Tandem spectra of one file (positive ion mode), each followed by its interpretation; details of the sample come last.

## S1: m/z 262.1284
{262.1281, 100} "C11H20NO6+ (precursor)"
{244.1177, 72} "C11H18NO5+ (H2O lost)"
{234.1332, 12} "C10H20NO5+ (CO lost)"
{216.1229, 77} "C10H18NO4+ (CH2O2 lost)"
{198.1125, 30} "C10H16NO3+ (CH2O2 + H2O lost)"
{196.0970, 7} "C10H14NO3+ (CH6O3 lost)"
{161.0682, 8}
{150.0913, 8} "C9H12NO+ (C2H8O5 lost)"
{143.0577, 10}
{130.0863, 15} "C6H12NO2+ (C5H8O4 lost)"
{127.0391, 11} "C6H7O3+ (C5H13NO3 lost)"
{118.0864, 26} "C5H12NO2+ (C6H8O4 lost)"
{114.0916, 8} "C6H12NO+ (C5H8O5 lost)"
{112.0395, 15} "C5H6NO2+ (C6H14O4 lost)"
{102.0916, 11} "C5H12NO+ (C6H8O5 lost)"
{97.0288, 17} "C5H5O2+ (C6H15NO4 lost)"
{87.0320, 15}
{85.0289, 11} "C4H5O2+ (C7H15NO4 lost)"
{84.0813, 34} "C5H10N+ (C6H10O6 lost)"
{72.0814, 57} "C4H10N+ (C7H10O6 lost)"
{69.0341, 11} "C4H5O+ (C7H15NO5 lost)"
{55.0550, 8} "C4H7+"
Annotation: Ion formula C11H20NO6+; adduct and structure open. Likely class: Carboxylic acids and derivatives. (p = 1.00). RT 0.5 min.

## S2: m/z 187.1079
{187.1077, 100} "C8H15N2O3+ (precursor)"
{169.0356, 4}
{163.9408, 1}
{146.9614, 1}
{143.0813, 2} "C6H11N2O2+ (C2H4O lost)"
{141.1022, 16} "C7H13N2O+ (CH2O2 lost)"
{141.0757, 1}
{140.9950, 2}
{128.9509, 2}
{124.0758, 1}
{119.9755, 1}
{118.9676, 2}
{116.9519, 1}
{116.0709, 3} "C5H10NO2+ (C3H5NO lost)"
{115.0869, 5} "C5H11N2O+ (C3H4O2 lost)"
{114.0549, 1}
{98.9846, 5}
{97.0764, 12} "C5H9N2+ (C3H6O3 lost)"
{88.0221, 1}
{84.0450, 1}
{70.0658, 40} "C4H8N+ (C4H7NO3 lost)"
{55.9351, 2}
Annotation: Likely formula C8H14N2O3 ([M+H]+, ion C8H15N2O3+). Likely class: Carboxylic acids and derivatives. (p = 0.99). RT 0.5 min.
Chance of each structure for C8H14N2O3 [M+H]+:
Alanyl-proline, CC(N)C(=O)N1CCCC1C(=O)O 27%
something else 73%

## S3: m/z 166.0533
{166.0520, 9} "C5H12NO3S+ (precursor)"
{149.0455, 12}
{149.0268, 15} "C5H9O3S+ (NH3 lost)"
{142.9670, 1}
{142.0608, 3}
{140.0162, 4}
{138.0549, 2}
{134.0604, 1}
{131.0105, 10}
{124.0872, 2}
{124.0507, 10}
{122.0054, 3}
{120.0808, 3}
{108.0448, 2}
{102.0553, 18} "C4H8NO2+ (*CCC(N)C(=O)O)"
{87.0445, 2}
{84.0449, 1} "C4H6NO+ (CH6O2S lost)"
{75.0269, 20}
{74.0605, 3} "C3H8NO+ (C2H4O2S lost)"
{74.0242, 100} "C2H4NO2+ (C3H8OS lost)"
{56.9654, 2}
{56.0502, 28} "C3H6N+ (C2H6O3S lost)"
Annotation: [M+H]+ of Methionine sulfoxide (C5H11NO3S); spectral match. C(CS(C)=O)C(N)C(=O)O. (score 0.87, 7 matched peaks). RT 0.5 min.

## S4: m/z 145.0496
{145.0499, 18} "C6H9O4+ (precursor)"
{135.0074, 4}
{131.0108, 4}
{127.0390, 23} "C6H7O3+ (H2O lost)"
{122.0194, 53}
{121.9664, 12}
{100.1124, 13}
{99.0445, 100} "C5H7O2+ (CH2O2 lost)"
{97.0081, 6}
{86.0322, 3}
{85.0844, 3}
{85.0288, 11} "C4H5O2+ (C2H4O2 lost)"
{84.9602, 16}
{83.0131, 4}
{81.0340, 10} "C5H5O+ (CH2O2 + H2O lost)"
{78.9976, 3}
{71.0497, 34} "C4H7O+ (C2H2O3 lost)"
{62.9297, 3}
{57.0342, 5} "C3H5O+ (C3H4O3 lost)"
{56.9655, 6}
{55.0186, 5} "C3H3O+ (C3H6O3 lost)"
{53.0394, 9} "C4H5+ (C2H4O4 lost)"
Annotation: Ion formula C6H9O4+; adduct and structure open. (p = 1.00). RT 0.5 min.

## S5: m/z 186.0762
{186.0755, 48} "C8H12NO4+ (precursor)"
{168.0649, 32}
{163.0026, 19}
{144.9582, 12}
{140.0707, 100} "C7H10NO2+ (CH2O2 lost)"
{128.0709, 28} "C6H10NO2+ (C2H2O2 lost)"
{126.0553, 21} "C6H8NO2+ (C2H4O2 lost)"
{122.0602, 21} "C7H8NO+ (CH2O2 + H2O lost)"
{116.9974, 14}
{114.0551, 23} "C5H8NO2+ (C3H4O2 lost)"
{113.9638, 11}
{112.0759, 12} "C6H10NO+ (C2H2O3 lost)"
{95.0495, 14} "C6H7O+ (C2H5NO3 lost)"
{94.0656, 44} "C6H8N+ (C2H4O4 lost)"
{85.0289, 18} "C4H5O2+ (C4H7NO2 lost)"
{84.9602, 57}
{84.0446, 16} "C4H6NO+ (C4H6O3 lost)"
{72.9378, 15}
{70.0657, 18} "C4H8N+ (C4H4O4 lost)"
{67.0548, 27} "C5H7+ (C3H5NO4 lost)"
{56.9654, 13}
{55.9352, 16}
Annotation: Ion formula C8H12NO4+; adduct and structure open. (p = 0.99). RT 0.5 min.

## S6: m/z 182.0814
{182.0811, 5} "C9H12NO3+ (precursor)"
{165.0546, 38} "C9H9O3+ (NH3 lost)"
{147.0440, 17} "C9H7O2+ (H2O + NH3 lost)"
{136.0757, 100} "C8H10NO+ (CH2O2 lost)"
{123.0442, 47} "C7H7O2+ (C2H5NO lost)"
{121.0649, 1}
{119.0493, 35} "C8H7O+ (CH5NO2 lost)"
{118.0654, 1}
{103.0546, 1}
{95.0495, 11} "C6H7O+ (C3H5NO2 lost)"
{91.0546, 26} "C7H7+ (C2H5NO3 lost)"
Annotation: Ion formula C9H12NO3+; adduct and structure open. Likely class: Carboxylic acids and derivatives. (p = 1.00). RT 0.5 min.

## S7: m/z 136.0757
{136.0757, 42} "C8H10NO+ (precursor)"
{119.0493, 38} "C8H7O+ (NH3 lost)"
{118.0653, 4}
{109.0650, 2}
{107.0494, 4} "C7H7O+ (CH3N lost)"
{91.0546, 100} "C7H7+ (CH3NO lost)"
Annotation: Ion formula C8H10NO+; adduct and structure open. May be an in-source fragment. (p = 1.00). RT 0.5 min.

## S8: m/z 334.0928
{334.0924, 41} "C11H21NNaO7S+ (precursor)"
{316.0822, 1}
{290.1028, 8} "C10H21NNaO5S+ (CO2 lost)"
{272.0928, 2}
{254.0822, 1}
{242.0996, 3}
{214.0507, 100} "C7H13NNaO3S+ (C4H8O4 lost)"
{201.0607, 1}
{173.0421, 2}
{172.0398, 1}
{168.0631, 1}
{143.0315, 39} "C4H8NaO4+ (C7H13NO3S lost)"
{127.0190, 1}
Annotation: Likely formula C11H21NO7S ([M+Na]+, ion C11H21NNaO7S+). Likely class: Carboxylic acids and derivatives. (p = 0.94). RT 0.5 min.
Chance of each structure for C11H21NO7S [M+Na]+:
CSCCC(NC(C=O)C(O)C(O)C(O)CO)C(=O)O (in silico) 12%
something else 88%

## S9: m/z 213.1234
{213.1233, 30} "C10H17N2O3+ (precursor)"
{167.1178, 1}
{116.0709, 17} "C5H10NO2+ (C5H7NO lost)"
{88.0761, 1}
{84.0813, 3}
{70.0658, 100} "C4H8N+ (C6H9NO3 lost)"
{69.0704, 1}
Annotation: Ion formula C10H17N2O3+; adduct and structure open. (p = 1.00). RT 0.6 min.

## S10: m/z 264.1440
{264.1441, 10} "C11H22NO6+ (precursor)"
{246.1334, 98} "C11H20NO5+ (H2O lost)"
{228.1229, 50} "C11H18NO4+ (2 H2O lost)"
{218.1386, 27} "C10H20NO4+ (CH2O2 lost)"
{210.1124, 4} "C11H16NO3+ (3 H2O lost)"
{200.1281, 100} "C10H18NO3+ (CH2O2 + H2O lost)"
{182.1176, 24} "C10H16NO2+ (CH6O4 lost)"
{164.1069, 4} "C10H14NO+ (CH8O5 lost)"
{132.1021, 3} "C6H14NO2+ (C5H8O4 lost)"
{131.0578, 17}
{128.1071, 7} "C7H14NO+ (C4H8O5 lost)"
{115.0392, 3}
{114.0552, 12}
{108.0446, 4}
{98.0968, 16} "C6H12N+ (C5H10O6 lost)"
{88.0398, 3}
{87.0442, 3}
{87.0319, 18}
{86.0969, 32} "C5H12N+ (C6H10O6 lost)"
{85.0289, 6} "C4H5O2+ (C7H17NO4 lost)"
{69.0705, 11} "C5H9+ (C6H13NO6 lost)"
{69.0341, 4}
Annotation: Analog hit: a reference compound | CC(C)(C)C(N)C(=O)OCC(=O)C(O)C(O)C(O)CO | [M+H]+ | delta -30.0106 | -CH2O. So [M+H]+ of C11H21NO6. Treat the relationship as a lead only. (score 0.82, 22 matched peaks). RT 0.6 min.

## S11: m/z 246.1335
{246.1332, 70} "C11H20NO5+ (precursor)"
{228.1228, 37} "C11H18NO4+ (H2O lost)"
{218.1384, 8} "C10H20NO4+ (CO lost)"
{200.1281, 100} "C10H18NO3+ (CH2O2 lost)"
{182.1175, 45} "C10H16NO2+ (CH2O2 + H2O lost)"
{164.1069, 11} "C10H14NO+ (CH6O4 lost)"
{136.1120, 4} "C9H14N+ (C2H6O5 lost)"
{131.0577, 15}
{128.0706, 8} "C6H10NO2+ (C5H10O3 lost)"
{126.0549, 4}
{122.0965, 9} "C8H12N+ (C3H8O5 lost)"
{111.0444, 3}
{108.0447, 4} "C6H6NO+ (C5H14O4 lost)"
{99.0444, 5} "C5H7O2+ (C6H13NO3 lost)"
{98.0967, 5} "C6H12N+ (C5H8O5 lost)"
{87.0319, 18}
{86.0969, 14} "C5H12N+ (C6H8O5 lost)"
{85.0289, 4}
{84.0812, 3}
{72.0814, 10} "C4H10N+ (C7H10O5 lost)"
{71.0735, 3}
{55.0549, 6} "C4H7+ (C7H13NO5 lost)"
Annotation: Ion formula C11H20NO5+; adduct and structure open. Likely class: Carboxylic acids and derivatives. (p = 1.00) May be an in-source fragment of S10. RT 0.6 min.

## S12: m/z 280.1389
{262.1284, 100} "C11H20NO6+ (H2O lost)"
{244.1177, 48} "C11H18NO5+ (2 H2O lost)"
{234.1335, 11} "C10H20NO5+ (CH2O2 lost)"
{221.0183, 9}
{216.1228, 57} "C10H18NO4+ (CH2O2 + H2O lost)"
{198.1125, 19} "C10H16NO3+ (CH6O4 lost)"
{197.9608, 8}
{160.0967, 38} "C7H14NO3+ (C4H8O4 lost)"
{130.0863, 12} "C6H12NO2+ (C5H10O5 lost)"
{127.0390, 10} "C6H7O3+ (C5H15NO4 lost)"
{118.0864, 69} "C5H12NO2+ (C6H10O5 lost)"
{114.0915, 53} "C6H12NO+ (C5H10O6 lost)"
{107.0495, 8} "C7H7O+ (C4H15NO6 lost)"
{104.1072, 8} "C5H14NO+ (C6H8O6 lost)"
{97.0287, 13} "C5H5O2+ (C6H17NO5 lost)"
{87.0319, 8}
{86.0969, 26} "C5H12N+ (C6H10O7 lost)"
{85.0289, 24} "C4H5O2+ (C7H17NO5 lost)"
{84.0813, 25} "C5H10N+ (C6H12O7 lost)"
{72.0814, 89} "C4H10N+"
{69.0341, 11} "C4H5O+"
{55.0550, 8} "C4H7+"
Annotation: Likely formula C11H21NO7 ([M+H]+, ion C11H22NO7+). Likely class: Carboxylic acids and derivatives. (p = 0.97). RT 0.6 min.
Chance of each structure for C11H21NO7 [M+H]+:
CC(C)C(NC(C=O)C(O)C(O)C(O)CO)C(=O)O 15%
N-(1-deoxy-fructopyranos-1-yl)-valine betaine, CC(C)C(NCC1(O)OCC(O)C(O)C1O)C(=O)O 10%
CC(C)C(NCC(=O)C(O)C(O)C(O)CO)C(=O)O 7%
N-(1-Deoxy-1-fructosyl)valine, CC(C)C(NCC1(O)OC(CO)C(O)C1O)C(=O)O 5%
CC(C)C(NC1OC(CO)C(O)C(O)C1O)C(=O)O 4%
something else 59%

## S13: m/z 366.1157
{366.1156, 38} "C15H21NNaO8+ (precursor)"
{322.1255, 8}
{304.1147, 2}
{246.0734, 100} "C11H13NNaO4+ (C4H8O4 lost)"
{204.0630, 1}
{173.0422, 1}
{143.0315, 29} "C4H8NaO4+"
{113.0212, 1}
{70.0658, 1}
Annotation: Likely formula C15H21NO8 ([M+Na]+, ion C15H21NNaO8+). Likely class: Carboxylic acids and derivatives. (p = 0.99). RT 0.6 min.
Chance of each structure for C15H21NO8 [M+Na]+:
O=CC(NC(Cc1ccc(O)cc1)C(=O)O)C(O)C(O)C(O)CO (in silico) 9%
N-(1-deoxy-fructopyranos-1-yl)-tyrosine betaine, O=C(O)C(Cc1ccc(O)cc1)NCC1(O)OCC(O)C(O)C1O 7%
O=C(O)C(Cc1ccc(O)cc1)N=CC(O)C(O)C(O)C(O)CO (in silico) 3%
something else 81%

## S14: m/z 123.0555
{123.0554, 100} "C6H7N2O+ (precursor)"
{118.0352, 1}
{106.0291, 2} "C6H4NO+ (NH3 lost)"
{105.0450, 1} "C6H5N2+ (H2O lost)"
{100.0247, 3}
{96.0448, 8} "C5H6NO+ (HCN lost)"
{95.0859, 1}
{95.0496, 20}
{81.0703, 2}
{80.0500, 23} "C5H6N+ (HNCO lost)"
{78.0344, 1} "C5H4N+ (CH3NO lost)"
{67.0549, 1}
{56.9656, 1}
{53.0393, 2} "C4H5+ (C2H2N2O lost)"
Annotation: [M+H]+ of C6H6N2O. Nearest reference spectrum Nicotinamide, NC(=O)c1cccnc1; the fit is partial, so an isomer is as likely. The spectrum does not separate it from Isonicotinamide (NC(=O)c1ccncc1). Compound class: Pyridines and derivatives. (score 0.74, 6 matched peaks). RT 0.6 min.

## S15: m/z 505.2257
{505.2258, 41} "C19H33N6O10+ (precursor)"
{388.1467, 17} "C14H22N5O8+ (C5H11NO2 lost)"
{370.1353, 21} "C14H20N5O7+ (C5H13NO3 lost)"
{331.1248, 24} "C12H19N4O7+ (C7H14N2O3 lost)"
{289.1504, 75} "C11H21N4O5+"
{274.1032, 23} "C10H16N3O6+"
{271.1396, 24}
{217.0819, 42} "C8H13N2O5+"
{189.0870, 59} "C7H13N2O4+"
{175.1078, 66} "C7H15N2O3+"
{171.0764, 19} "C7H11N2O3+"
{169.0607, 19} "C7H9N2O3+"
{154.0499, 23} "C7H8NO3+"
{129.1024, 58} "C6H13N2O+"
{126.0551, 58} "C6H8NO2+"
{118.0864, 60} "C5H12NO2+"
{115.0505, 37} "C4H7N2O2+"
{102.0553, 26} "C4H8NO2+"
{87.0558, 34} "C3H7N2O+"
{84.0449, 23} "C4H6NO+"
{72.0814, 100} "C4H10N+"
{60.0451, 62} "C2H6NO+"
Annotation: Likely formula C19H32N6O10 ([M+H]+, ion C19H33N6O10+). Likely class: Polypeptides. (p = 0.91). RT 0.6 min.
Chance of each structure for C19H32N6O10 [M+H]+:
CC(C)C(NC(=O)CNC(=O)CNC(=O)CNC(=O)C(CCC(=O)O)NC(=O)C(N)CO)C(=O)O (in silico) 19%
something else 81%

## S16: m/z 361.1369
{361.1375, 15} "C16H22N2NaO6+ (precursor)"
{325.1163, 3}
{271.1044, 2}
{241.0945, 100} "C12H14N2NaO2+ (C4H8O4 lost)"
{199.0846, 4}
{143.0316, 16} "C4H8NaO4+"
{70.0658, 3}
Annotation: Likely formula C16H22N2O6 ([M+Na]+, ion C16H22N2NaO6+). (p = 0.95). RT 0.7 min.
Chance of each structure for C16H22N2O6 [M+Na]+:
O=CC(NCCc1c[nH]c2ccc(O)cc12)C(O)C(O)C(O)CO (in silico) 14%
OCC1OC(NCCc2c[nH]c3ccc(O)cc23)C(O)C(O)C1O (in silico) 3%
something else 83%

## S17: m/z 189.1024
{189.1022, 100} "C11H13N2O+ (precursor)"
{174.0787, 8} "C10H10N2O+•"
{172.0756, 17} "C11H10NO+ (NH3 lost)"
{171.0919, 1}
{165.9813, 1}
{162.0913, 53} "C10H12NO+ (HCN lost)"
{161.0191, 1}
{160.0756, 10} "C10H10NO+ (CH3N lost)"
{147.0678, 11} "C9H9NO+•"
{146.0600, 2} "C9H8NO+ (C2H5N lost)"
{145.0648, 4} "C10H9O+ (CH4N2 lost)"
{144.0808, 5} "C10H10N+ (CH3NO lost)"
{142.9820, 3}
{134.0965, 2}
{123.0032, 2}
{120.9651, 1}
{117.0700, 2}
{116.9664, 2}
{114.9710, 1}
{84.9603, 1}
{84.0814, 1}
{56.9656, 1}
Annotation: Ion formula C11H13N2O+; adduct and structure open. (p = 1.00). RT 0.7 min.

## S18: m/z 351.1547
{351.1550, 57} "C17H23N2O6+ (precursor)"
{333.1441, 100} "C17H21N2O5+ (H2O lost)"
{315.1345, 3}
{213.1019, 6} "C13H13N2O+ (C4H10O5 lost)"
{202.1100, 4}
{201.1022, 13} "C12H13N2O+ (C5H10O5 lost)"
{199.0867, 5} "C12H11N2O+ (C5H12O5 lost)"
{189.1022, 6} "C11H13N2O+ (C6H10O5 lost)"
{188.0942, 4}
{187.0865, 4} "C11H11N2O+ (C6H12O5 lost)"
{186.0944, 2}
{186.0777, 5}
{184.0758, 3}
{175.0864, 2}
{174.0911, 34} "C11H12NO+ (C6H11NO5 lost)"
{174.0764, 5} "C7H12NO4+ (C10H11NO2 lost)"
{172.0757, 6} "C11H10NO+ (C6H13NO5 lost)"
{170.0598, 3}
{162.0912, 9} "C10H12NO+ (C7H11NO5 lost)"
{160.0757, 33} "C10H10NO+ (C7H13NO5 lost)"
{159.0678, 4}
{147.0680, 2}
Annotation: Tentative composition C17H23N2O6+. (p = 0.56). RT 0.7 min.

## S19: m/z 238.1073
{238.1072, 32} "C12H16NO4+ (precursor)"
{220.0974, 5} "C12H14NO3+ (H2O lost)"
{208.0966, 4}
{192.1019, 100} "C11H14NO2+ (CH2O2 lost)"
{174.0913, 13} "C11H12NO+ (CH2O2 + H2O lost)"
{162.0915, 7}
{156.0807, 12} "C11H10N+ (CH6O4 lost)"
{146.0963, 5} "C10H12N+ (C2H4O4 lost)"
{144.0808, 20} "C10H10N+ (C2H6O4 lost)"
{132.0809, 11} "C9H10N+ (C3H6O4 lost)"
{131.0492, 4} "C9H7O+ (C3H9NO3 lost)"
{130.0652, 6} "C9H8N+ (C3H8O4 lost)"
{129.0699, 4} "C10H9+ (C2H7NO4 lost)"
{120.0809, 18} "C8H10N+ (C4H6O4 lost)"
{119.0731, 15}
{117.0700, 3}
{107.0492, 4}
{105.0702, 11} "C8H9+ (C4H7NO4 lost)"
{103.0546, 12} "C8H7+ (C4H9NO4 lost)"
{91.0546, 13} "C7H7+ (C5H9NO4 lost)"
{73.0290, 3}
{72.0450, 2} "C3H6NO+ (C9H10O3 lost)"
Annotation: Level 3: related to the [M+H]+ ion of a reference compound, O=C(O)C(Cc1ccccc1)NCC(O)CO, with -H2 (-2.0157 Da). Likely C12H15NO4, observed as [M+H]+. The formula is firmer than the structure. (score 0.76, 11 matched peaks). RT 0.7 min.

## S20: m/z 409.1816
{409.1802, 4} "C16H29N2O10+ (precursor)"
{391.1719, 11} "C16H27N2O9+ (H2O lost)"
{373.1603, 5} "C16H25N2O8+ (2 H2O lost)"
{325.1391, 18} "C15H21N2O6+ (CH8O4 lost)"
{289.1394, 18} "C12H21N2O6+ (C4H8O4 lost)"
{247.1285, 66} "C10H19N2O5+ (C6H10O5 lost)"
{238.0712, 5}
{230.1014, 17}
{208.0605, 13} "C10H10NO4+"
{184.0967, 49} "C9H14NO3+"
{156.1025, 4} "C8H14NO2+"
{130.0500, 17} "C5H8NO3+"
{126.0551, 17} "C6H8NO2+"
{118.0865, 59} "C5H12NO2+"
{98.0604, 11} "C5H8NO+"
{97.0288, 13} "C5H5O2+"
{85.0289, 16} "C4H5O2+"
{84.0815, 4}
{84.0450, 37} "C4H6NO+"
{81.0340, 9} "C5H5O+"
{72.0814, 100} "C4H10N+"
{55.0549, 5} "C4H7+"
Annotation: Likely formula C16H28N2O10 ([M+H]+, ion C16H29N2O10+). Likely class: Carboxylic acids and derivatives. (p = 0.97). RT 0.8 min.

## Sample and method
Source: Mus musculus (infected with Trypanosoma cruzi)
Acquired on: Q Exactive
Preparation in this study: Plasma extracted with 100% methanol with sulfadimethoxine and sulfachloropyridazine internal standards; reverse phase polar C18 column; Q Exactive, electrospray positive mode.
Sample: latitude and longitude as deposited: 35.19 N, 97.44 W; health: acute Chagas disease; material: blood plasma; extract: methanol (100%); method: polar C18, positive mode, Q Exactive; treatment: carnitine
Data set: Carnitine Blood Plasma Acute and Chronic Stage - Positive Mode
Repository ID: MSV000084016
